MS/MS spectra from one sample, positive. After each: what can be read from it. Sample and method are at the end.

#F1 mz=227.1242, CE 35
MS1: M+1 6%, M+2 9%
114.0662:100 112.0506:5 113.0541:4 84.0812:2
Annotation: Ion formula C8H15N6O2+; adduct and structure open. It comes off at 4.0 min.
Annotated peaks: 112.0506 C4H6N3O+ | 114.0662 C4H8N3O+

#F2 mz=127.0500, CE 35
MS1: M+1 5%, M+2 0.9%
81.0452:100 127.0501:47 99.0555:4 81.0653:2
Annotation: Likely formula C5H6N2O2 ([M+H]+, ion C5H7N2O2+). It comes off at 5.7 min.
Ranked candidates for C5H6N2O2 [M+H]+: 4-imidazoleacetic acid, O=C(O)Cc1cnc[nH]1: 11% | 1-Imidazoleacetic acid, O=C(O)Cn1ccnc1: 10% | none of these: 79%
Annotated peaks: 81.0452 C4H5N2+ | 99.0555 C4H7N2O+ | 127.0501 precursor

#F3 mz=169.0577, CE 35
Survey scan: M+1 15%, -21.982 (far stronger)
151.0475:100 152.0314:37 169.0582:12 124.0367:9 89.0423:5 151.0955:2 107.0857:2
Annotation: Best structure, with high confidence: Glutamine, NC(=O)CCC(N)C(=O)O (C5H10N2O3, [M+Na]+). Class: Carboxylic acids and derivatives. It comes off at 7.6 min.
Ranked candidates for C5H10N2O3 [M+Na]+: Glutamine, NC(=O)CCC(N)C(=O)O: 94% | none of these: 6%
Annotated peaks: 124.0367 C4H7NNaO2+ | 151.0475 C5H8N2NaO2+ | 152.0314 C5H7NNaO3+ | 169.0582 precursor

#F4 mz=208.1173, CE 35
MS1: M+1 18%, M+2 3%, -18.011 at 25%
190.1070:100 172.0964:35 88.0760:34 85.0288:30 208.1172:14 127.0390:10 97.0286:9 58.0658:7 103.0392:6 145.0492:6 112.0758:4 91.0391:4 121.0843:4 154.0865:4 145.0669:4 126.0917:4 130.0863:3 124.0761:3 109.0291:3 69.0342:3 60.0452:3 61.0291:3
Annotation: Likely formula C8H17NO5 ([M+H]+, ion C8H18NO5+). Class: Organooxygen compounds. It comes off at 4.3 min.
Ranked candidates for C8H17NO5 [M+H]+: 2-(ethylamino)-6-(hydroxymethyl)oxane-3,4,5-triol, CCNC1OC(CO)C(O)C(O)C1O: 15% | 3-(ethylamino)-6-(hydroxymethyl)oxane-2,4,5-triol, CCNC1C(O)OC(CO)C(O)C1O: 9% | 2-(ethylamino)-3,4,5,6-tetrahydroxyhexanal, CCNC(C=O)C(O)C(O)C(O)CO: 5% | none of these: 71%
Annotated peaks: 58.0658 C3H8N+ | 85.0288 C4H5O2+ | 88.0760 C4H10NO+ | 91.0391 C3H7O3+ | 97.0286 C5H5O2+ | 103.0392 C4H7O3+ | 112.0758 C6H10NO+ | 127.0390 C6H7O3+ | 145.0492 C6H9O4+ | 172.0964 C8H14NO3+ | 190.1070 C8H16NO4+ | 208.1172 precursor

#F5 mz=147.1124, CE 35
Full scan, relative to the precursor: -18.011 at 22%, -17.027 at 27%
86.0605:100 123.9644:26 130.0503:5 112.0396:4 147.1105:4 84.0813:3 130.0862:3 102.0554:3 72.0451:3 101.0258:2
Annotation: Ion formula C6H15N2O2+; adduct and structure open. It comes off at 4.2 min.
Annotated peaks: 86.0605 C4H8NO+

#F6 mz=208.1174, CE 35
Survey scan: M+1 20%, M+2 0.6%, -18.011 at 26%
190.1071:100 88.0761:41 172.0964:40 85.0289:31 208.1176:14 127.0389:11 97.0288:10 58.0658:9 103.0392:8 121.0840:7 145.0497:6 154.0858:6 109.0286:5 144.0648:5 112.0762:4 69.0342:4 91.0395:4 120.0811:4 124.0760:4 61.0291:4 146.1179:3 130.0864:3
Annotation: Likely formula C8H17NO5 ([M+H]+, ion C8H18NO5+). Class: Organooxygen compounds. It comes off at 3.9 min.
Ranked candidates for C8H17NO5 [M+H]+: 2-(ethylamino)-6-(hydroxymethyl)oxane-3,4,5-triol, CCNC1OC(CO)C(O)C(O)C1O: 15% | 3-(ethylamino)-6-(hydroxymethyl)oxane-2,4,5-triol, CCNC1C(O)OC(CO)C(O)C1O: 9% | 2-(ethylamino)-3,4,5,6-tetrahydroxyhexanal, CCNC(C=O)C(O)C(O)C(O)CO: 5% | none of these: 71%
Annotated peaks: 58.0658 C3H8N+ | 69.0342 C4H5O+ | 85.0289 C4H5O2+ | 88.0761 C4H10NO+ | 91.0395 C3H7O3+ | 97.0288 C5H5O2+ | 103.0392 C4H7O3+ | 109.0286 C6H5O2+ | 112.0762 C6H10NO+ | 127.0389 C6H7O3+ | 144.0648 C6H10NO3+ | 145.0497 C6H9O4+ | 154.0858 C8H12NO2+ | 172.0964 C8H14NO3+ | 190.1071 C8H16NO4+ | 208.1176 precursor

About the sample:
Species: Mus musculus
MS platform: Thermo Q Exactive Orbitrap
This injection: treatment: 13C-glucose infusion of dam for 3 hours; time: embryonic day 18; health: diabetic pregnancy (hyperglycemic); genotype: Akita diabetic dam; material: maternal serum; chromatography: HILIC; SeQuant ZIC-HILIC (150 x 2.1mm,5um)
Data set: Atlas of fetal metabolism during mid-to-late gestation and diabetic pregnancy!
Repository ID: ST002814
